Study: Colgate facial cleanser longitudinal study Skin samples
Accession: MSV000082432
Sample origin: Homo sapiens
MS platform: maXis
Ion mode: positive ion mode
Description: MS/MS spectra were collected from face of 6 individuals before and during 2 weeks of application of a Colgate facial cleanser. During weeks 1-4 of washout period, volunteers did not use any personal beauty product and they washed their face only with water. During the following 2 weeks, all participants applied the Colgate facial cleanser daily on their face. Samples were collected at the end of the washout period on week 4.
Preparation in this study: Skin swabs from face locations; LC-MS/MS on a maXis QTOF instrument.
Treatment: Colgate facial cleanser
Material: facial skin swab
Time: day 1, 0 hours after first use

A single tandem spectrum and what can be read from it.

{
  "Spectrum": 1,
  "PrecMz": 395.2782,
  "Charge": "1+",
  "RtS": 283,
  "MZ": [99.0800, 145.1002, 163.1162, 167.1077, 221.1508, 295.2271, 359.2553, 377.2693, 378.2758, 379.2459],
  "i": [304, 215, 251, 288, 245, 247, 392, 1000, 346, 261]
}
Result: Tentative composition C23H39O5+. (p = 0.90)
